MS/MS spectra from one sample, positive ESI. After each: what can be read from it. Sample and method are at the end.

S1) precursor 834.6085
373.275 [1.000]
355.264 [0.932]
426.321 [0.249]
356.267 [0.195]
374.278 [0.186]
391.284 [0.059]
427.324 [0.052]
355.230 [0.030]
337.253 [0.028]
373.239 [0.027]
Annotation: Composition C48H84NO10+; not identified further. Class: Steroids and steroid derivatives. Confidence 0.97. RT 2.7 min.
Assigned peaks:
  355.264 C24H35O2+
  373.275 C24H37O3+
  391.284 C24H39O4+
  426.321 C24H44NO5+

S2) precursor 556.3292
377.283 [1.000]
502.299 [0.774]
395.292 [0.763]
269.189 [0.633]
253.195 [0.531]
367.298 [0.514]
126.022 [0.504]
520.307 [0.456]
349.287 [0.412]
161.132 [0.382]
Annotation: Level 3: related to the [M+H]+ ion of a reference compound, CC(C=CC(=O)NCCS(=O)(=O)O)C1CCC2C3C(O)C(O)C4CC(O)CCC4(C)C3CCC12C, with +C3H6 (+42.0470 Da). That gives C29H49NO7S ([M+H]+). The formula is firmer than the structure. RT 2.3 min.
Assigned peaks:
  126.022 C2H8NO3S+
  161.132 C12H17+
  253.195 C19H25+
  269.189 C19H25O+
  349.287 C26H37+
  367.298 C26H39O+
  377.283 C27H37O+
  395.292 C27H39O2+
  502.299 C29H44NO4S+ loss of 3 H2O
  520.307 C29H46NO5S+ loss of 2 H2O

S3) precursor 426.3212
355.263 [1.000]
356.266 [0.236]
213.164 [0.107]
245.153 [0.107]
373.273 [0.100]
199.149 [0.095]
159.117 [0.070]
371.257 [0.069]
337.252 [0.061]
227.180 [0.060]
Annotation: [M+NH4]+ of C24H40O5. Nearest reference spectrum cholic acid, C1CC(C(C)CCC(=O)O)C2(C)C(O)CC3C(C(O)CC4CC(O)CCC43C)C12; the fit is partial, so an isomer is as likely. Class: Lipids and lipid-like molecules / Steroids and steroid derivatives. Possibly an in-source product of S1. RT 2.7 min.
Assigned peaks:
  159.117 C12H15+
  199.149 C15H19+
  213.164 C16H21+
  227.180 C17H23+
  337.252 C24H33O+ loss of H11NO4
  355.263 C24H35O2+ loss of H9NO3

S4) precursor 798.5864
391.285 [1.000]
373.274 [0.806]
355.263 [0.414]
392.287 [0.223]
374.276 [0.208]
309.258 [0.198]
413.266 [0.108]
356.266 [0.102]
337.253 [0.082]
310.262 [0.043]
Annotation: Composition C48H80NO8+; not identified further. This ion alone may not settle the call. Confidence 0.97. RT 3.0 min.
Assigned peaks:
  309.258 C23H33+
  337.253 C24H33O+
  355.263 C24H35O2+
  373.274 C24H37O3+
  391.285 C24H39O4+
  413.266 C26H37O4+

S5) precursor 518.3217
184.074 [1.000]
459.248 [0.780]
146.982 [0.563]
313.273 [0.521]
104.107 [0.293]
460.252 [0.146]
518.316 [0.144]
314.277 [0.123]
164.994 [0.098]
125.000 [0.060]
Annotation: Composition C24H50NNaO7P+; not identified further. Class: Glycerophospholipids. Confidence 1.00. RT 3.5 min.
Assigned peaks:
  104.107 C5H14NO+
  146.982 C2H5NaO4P+
  313.273 C19H37O3+
  459.248 C21H41NaO7P+ loss of C3H9N

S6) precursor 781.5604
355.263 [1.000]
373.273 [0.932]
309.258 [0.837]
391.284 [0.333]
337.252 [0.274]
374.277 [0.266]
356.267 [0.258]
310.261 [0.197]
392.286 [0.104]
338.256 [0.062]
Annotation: Composition C48H77O8+; not identified further. Class: Steroids and steroid derivatives. Confidence 1.00. RT 3.0 min.
Assigned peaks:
  309.258 C23H33+
  337.252 C24H33O+
  355.263 C24H35O2+
  373.273 C24H37O3+
  391.284 C24H39O4+

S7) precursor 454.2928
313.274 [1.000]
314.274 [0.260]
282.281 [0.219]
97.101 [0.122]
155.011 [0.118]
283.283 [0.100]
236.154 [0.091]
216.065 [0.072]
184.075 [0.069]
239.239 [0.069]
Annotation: Composition C21H45NO7P+; not identified further. Class: Glycerophospholipids. Confidence 0.98. RT 3.5 min.
Assigned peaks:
  97.101 C7H13+
  155.011 C3H8O5P+
  239.239 C16H31O+
  282.281 C18H36NO+
  313.274 C19H37O3+

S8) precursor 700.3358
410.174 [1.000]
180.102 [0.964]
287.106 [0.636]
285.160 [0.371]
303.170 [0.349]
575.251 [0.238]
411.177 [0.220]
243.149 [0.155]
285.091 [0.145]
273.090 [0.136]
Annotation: Ion C35H50N5O8S+, likely [M+H]+ of C35H49N5O8S; structure open. Class: Tetrapyrroles and derivatives. Confidence 0.92. RT 2.3 min.
Structure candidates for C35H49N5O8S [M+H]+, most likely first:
  CCC1=C(C)C(Cc2[nH]c(Cc3[nH]c(CC4NC(=O)C(C)=C4CC)c(C)c3CCC(=O)O)c(CCC(=O)NCCS(=O)(=O)O)c2C)NC1=O (in silico): 0.06
  CCC1=C(C)C(Cc2[nH]c(Cc3[nH]c(CC4NC(=O)C(C)=C4CC)c(C)c3CCC(=O)NCCS(=O)(=O)O)c(CCC(=O)O)c2C)NC1=O (in silico): 0.05
  none of these: 0.89
Assigned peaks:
  180.102 C10H14NO2+
  243.149 C15H19N2O+
  303.170 C17H23N2O3+

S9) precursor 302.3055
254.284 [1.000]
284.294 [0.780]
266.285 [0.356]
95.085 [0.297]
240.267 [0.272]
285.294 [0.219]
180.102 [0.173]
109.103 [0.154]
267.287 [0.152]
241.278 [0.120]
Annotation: Composition C18H40NO2+; not identified further. Confidence 1.00. RT 3.4 min.
Assigned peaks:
  95.085 C7H11+
  240.267 C16H34N+ loss of C2H6O2
  254.284 C17H36N+ loss of CH4O2
  266.285 C18H36N+ loss of 2 H2O
  284.294 C18H38NO+ loss of H2O

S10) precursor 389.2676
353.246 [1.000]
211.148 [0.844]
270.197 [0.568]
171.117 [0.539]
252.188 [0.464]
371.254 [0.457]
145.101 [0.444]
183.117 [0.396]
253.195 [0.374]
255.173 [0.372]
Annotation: Composition C24H37O4+; not identified further. Class: Steroids and steroid derivatives. Confidence 1.00. RT 2.3 min.
Assigned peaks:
  145.101 C11H13+
  171.117 C13H15+
  183.117 C14H15+
  211.148 C16H19+
  253.195 C19H25+
  255.173 C18H23O+
  353.246 C24H33O2+ loss of 2 H2O

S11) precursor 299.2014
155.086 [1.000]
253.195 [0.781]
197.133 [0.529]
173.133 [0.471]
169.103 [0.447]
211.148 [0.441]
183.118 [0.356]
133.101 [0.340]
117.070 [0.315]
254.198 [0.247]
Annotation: Composition C20H27O2+; not identified further. Class: Prenol lipids. Confidence 1.00. RT 3.4 min.
Assigned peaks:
  117.070 C9H9+
  133.101 C10H13+
  155.086 C12H11+
  169.103 C13H13+
  173.133 C13H17+
  183.118 C14H15+
  197.133 C15H17+
  211.148 C16H19+ loss of C4H8O2
  253.195 C19H25+ loss of CH2O2

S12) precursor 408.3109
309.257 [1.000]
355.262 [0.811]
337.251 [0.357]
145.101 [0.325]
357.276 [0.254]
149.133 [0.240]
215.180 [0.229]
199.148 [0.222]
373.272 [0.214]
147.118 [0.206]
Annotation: Formula C24H38O4, ion [M+NH4]+. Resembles 12-Ketolithocholic acid (CC(CCC(=O)O)C1CCC2C3CCC4CC(O)CCC4(C)C3CC(=O)C12C) but not peak for peak; possibly an isomer. Class: Steroids and steroid derivatives. RT 2.9 min.
Assigned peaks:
  145.101 C11H13+
  147.118 C11H15+
  149.133 C11H17+
  199.148 C15H19+
  215.180 C16H23+
  309.257 C23H33+ loss of CH9NO4
  337.251 C24H33O+ loss of H9NO3
  355.262 C24H35O2+ loss of 2 H2O + NH3
  373.272 C24H37O3+ loss of H2O + NH3

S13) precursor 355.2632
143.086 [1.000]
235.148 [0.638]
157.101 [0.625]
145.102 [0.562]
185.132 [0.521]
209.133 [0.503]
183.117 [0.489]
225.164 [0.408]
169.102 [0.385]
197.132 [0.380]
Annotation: Composition C24H35O2+; not identified further. Possibly formed in the source. Confidence 0.92. RT 2.5 min.
Assigned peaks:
  143.086 C11H11+
  145.102 C11H13+
  157.101 C12H13+
  169.102 C13H13+
  183.117 C14H15+
  185.132 C14H17+
  197.132 C15H17+
  209.133 C16H17+
  225.164 C17H21+

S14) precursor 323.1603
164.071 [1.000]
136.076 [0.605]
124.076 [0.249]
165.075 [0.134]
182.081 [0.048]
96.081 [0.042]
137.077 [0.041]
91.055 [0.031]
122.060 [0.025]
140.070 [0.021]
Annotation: Composition C16H23N2O5+; not identified further. Confidence 0.98. RT 2.0 min.
Assigned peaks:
  96.081 C6H10N+
  124.076 C7H10NO+
  136.076 C8H10NO+
  164.071 C9H10NO2+
  182.081 C9H12NO3+

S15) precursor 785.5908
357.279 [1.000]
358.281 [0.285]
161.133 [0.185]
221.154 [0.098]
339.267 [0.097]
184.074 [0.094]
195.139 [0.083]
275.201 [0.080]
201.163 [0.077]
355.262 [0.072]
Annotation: Composition C48H81O8+; not identified further. Class: Steroids and steroid derivatives. Confidence 1.00. RT 2.7 min.
Structure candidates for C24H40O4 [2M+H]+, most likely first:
  Hyodeoxycholic acid, CC(CCC(=O)O)C1CCC2C3CC(O)C4CC(O)CCC4(C)C3CCC12C: 0.30
  ChenoDeoxyCholic acid, CC(CCC(=O)O)C1CCC2C3C(O)CC4CC(O)CCC4(C)C3CCC12C: 0.12
  CC(CCC(=O)O)C1CCC2C3CCC4CC(O)CCC4(C)C3C(O)CC12C: 0.04
  none of these: 0.54
Assigned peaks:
  161.133 C12H17+
  195.139 C12H19O2+
  201.163 C15H21+
  221.154 C14H21O2+
  275.201 C18H27O2+
  339.267 C24H35O+
  355.262 C24H35O2+
  357.279 C24H37O2+

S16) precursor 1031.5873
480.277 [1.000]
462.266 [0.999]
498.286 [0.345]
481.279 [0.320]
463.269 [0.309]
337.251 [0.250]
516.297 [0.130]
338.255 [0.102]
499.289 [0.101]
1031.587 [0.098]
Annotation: Composition C52H91N2O14S2+; not identified further. Class: Steroids and steroid derivatives. Confidence 1.00. RT 2.3 min.

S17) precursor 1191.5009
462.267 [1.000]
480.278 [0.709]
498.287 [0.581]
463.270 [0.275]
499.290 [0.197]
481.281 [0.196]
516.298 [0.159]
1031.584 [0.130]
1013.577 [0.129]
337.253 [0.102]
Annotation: Unassigned. RT 2.1 min.

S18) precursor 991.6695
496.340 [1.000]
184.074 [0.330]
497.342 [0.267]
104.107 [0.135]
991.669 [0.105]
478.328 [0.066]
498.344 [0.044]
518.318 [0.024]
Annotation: Composition C48H101N2O14P2+; not identified further. Class: Glycerophospholipids. Confidence 0.98. RT 3.6 min.
Assigned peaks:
  104.107 C5H14NO+
  184.074 C5H15NO4P+
  991.669 C48H101N2O14P2+ (precursor)

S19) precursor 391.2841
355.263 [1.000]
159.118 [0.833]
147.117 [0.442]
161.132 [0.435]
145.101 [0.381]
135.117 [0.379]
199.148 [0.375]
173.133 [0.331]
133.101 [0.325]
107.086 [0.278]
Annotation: Ion C24H39O4+, likely [M+H]+ of C24H38O4; structure open. Class: Steroids and steroid derivatives. Confidence 0.81. RT 2.5 min.
Structure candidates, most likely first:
  CC(CCC(=O)O)C1CCC2C3CC(=O)C4CC(O)CCC4(C)C3CCC12C as [M+H]+: 0.16
  3beta,7beta-Dihydroxychol-5-en-24-oic Acid, CC(CCC(=O)O)C1CCC2C3C(O)C=C4CC(O)CCC4(C)C3CCC12C as [M+H]+: 0.06
  Muricholic acid, CC(CCC(=O)O)C1CCC2C3C(O)C(O)C4CC(O)CCC4(C)C3CCC12C as [M+H-H2O]+: 0.04
  12alpha-hydroxy-3-oxo-5beta-cholan-24-oate, CC(CCC(=O)O)C1CCC2C3CCC4CC(=O)CCC4(C)C3CC(O)C12C as [M+H]+: 0.04
  none of these: 0.70
Assigned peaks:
  107.086 C8H11+
  133.101 C10H13+
  135.117 C10H15+
  145.101 C11H13+
  147.117 C11H15+
  159.118 C12H15+
  161.132 C12H17+
  173.133 C13H17+
  199.148 C15H19+
  355.263 C24H35O2+ loss of 2 H2O

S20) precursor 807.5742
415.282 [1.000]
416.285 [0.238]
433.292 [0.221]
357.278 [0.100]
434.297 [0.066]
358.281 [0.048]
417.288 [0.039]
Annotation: Composition C48H80NaO8+; not identified further. Class: Steroids and steroid derivatives. Confidence 0.97. RT 3.2 min.

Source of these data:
Sample origin: Mus musculus
Acquired on: impact
Material: feces
Genotype: ApoE knockout
Study: ApoE-Knockout Mice Hypoxia Antibiotics
MassIVE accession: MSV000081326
